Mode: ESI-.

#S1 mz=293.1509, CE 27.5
59.014:22[C2H3O2-] 71.014:6[C3H3O2-] 89.024:6[C3H5O3-] 101.024:5[C4H5O3-] 109.029:6[C6H5O2-] 131.072:13[C6H11O3-] 134.037:20[C8H6O2-•] 135.045:21[C8H7O2-] 139.004:5 148.053:12[C9H8O2-•] 149.061:25[C9H9O2-] 161.025:11[C9H5O3-] 163.040:10[C9H7O3-] 176.035:12[C9H6NO3-] 178.051:29[C9H8NO3-] 191.035:5[C10H7O4-] 204.066:22[C11H10NO3-] 219.030:23 234.077:11[C12H12NO4-] 277.119:56[C14H17N2O4-] 278.127:25 293.151:100[C15H21N2O4- precursor]
Result: Ion C15H21N2O4-, likely [M-H]- of C15H22N2O4; structure open.

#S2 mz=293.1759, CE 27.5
249.186:96[C16H25O2-] 250.188:4 293.176:100[C17H25O4- precursor]
Result: Ion C17H25O4-, likely [M-H]- of C17H26O4; structure open.
Ranked candidates for C17H26O4 [M-H]-: Dendocarbin K, CCOC1OC(=O)C2=C1C1(C)CCCC(C)(C)C1CC2O (12%) | none of these (88%)

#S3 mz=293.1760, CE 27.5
87.009:1[C3H3O3-] 95.014:1[C5H3O2-] 96.022:6[C5H4O2-•] 96.960:8 111.009:1[C5H3O3-] 123.009:2 124.017:10[C6H4O3-•] 152.012:8[C7H4O4-•] 165.019:1[C8H5O4-] 166.027:2[C8H6O4-•] 184.001:1 195.175:1[C13H23O-] 220.147:1[C14H20O2-•] 221.155:1[C14H21O2-] 236.105:2[C13H16O4-•] 265.181:7[C16H25O3-] 293.176:100[C17H25O4- precursor]
Result: [M-H]- of C17H26O4: Embelin, CCCCCCCCCCCC1=C(O)C(=O)C=C(O)C1=O, or an isomer much like it. Class: Organooxygen compounds.
Ranked candidates for C17H26O4 [M-H]-: Embelin, CCCCCCCCCCCC1=C(O)C(=O)C=C(O)C1=O (97%) | none of these (3%)

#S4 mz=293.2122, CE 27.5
59.014:5[C2H3O2-] 121.102:43[C9H13-] 171.103:76[C9H15O3-] 183.139:5 185.119:4[C10H17O3-] 231.212:5[C17H27-] 275.202:100[C18H27O2-] 276.205:4 293.212:73[C18H29O3- precursor]
Result: C18H30O3, seen as [M-H]-: FA 18:3;O. Belongs to fatty acid. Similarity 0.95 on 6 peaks.

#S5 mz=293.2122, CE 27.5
57.034:1 97.066:1 123.082:1 125.097:4[C8H13O-] 141.129:2[C9H17O-] 149.097:1[C10H13O-] 185.118:12[C10H17O3-] 197.118:4[C11H17O3-] 237.796:1 249.221:1 293.212:100[C18H29O3- precursor]
Result: C18H30O3, [M-H]-: FA 18:3;O or an isomer (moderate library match). Class: fatty acid. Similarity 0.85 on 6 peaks.

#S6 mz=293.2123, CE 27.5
59.014:2[C2H3O2-] 87.120:1 111.081:1 134.834:1 179.144:1[C12H19O-] 195.139:14[C12H19O2-] 196.146:3 205.123:1 220.147:2 221.154:2 223.134:10[C13H19O3-] 224.142:2 236.104:1 256.130:5 275.202:11[C18H27O2-] 276.203:1 293.212:100[C18H29O3- precursor]
Result: Lipid FA 18:3;O (C18H30O3, [M-H]-), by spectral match. (fatty acid). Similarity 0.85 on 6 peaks.

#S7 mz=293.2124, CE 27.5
57.035:5 59.014:2 97.066:1 113.097:17[C7H13O-] 121.102:1 124.016:1 139.113:2[C9H15O-] 167.108:2[C10H15O2-] 171.102:1 177.128:1 179.108:1[C11H15O2-] 195.139:2[C12H19O2-] 220.146:1 221.154:2[C14H21O2-] 236.105:1 249.223:2[C17H29O-] 275.202:2[C18H27O2-] 293.212:100[C18H29O3- precursor]
Result: [M-H]- of C18H30O3. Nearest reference: FA 18:3;O; the fit is partial. Class: fatty acid. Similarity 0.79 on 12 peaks.

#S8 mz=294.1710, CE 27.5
197.119:1[C11H17O3-] 198.122:1 219.140:1[C14H19O2-] 221.150:1 222.157:1 250.181:5[C15H24NO2-] 276.205:1 294.171:100[C16H24NO4- precursor]
Result: The ion is C16H24NO4-.

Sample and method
Source given for the study: Sagittaria trifolia
Instrument: Q Exactive
Study: Reference metabolome of Sagittaria trifolia, several tissues, redundant spectra removed
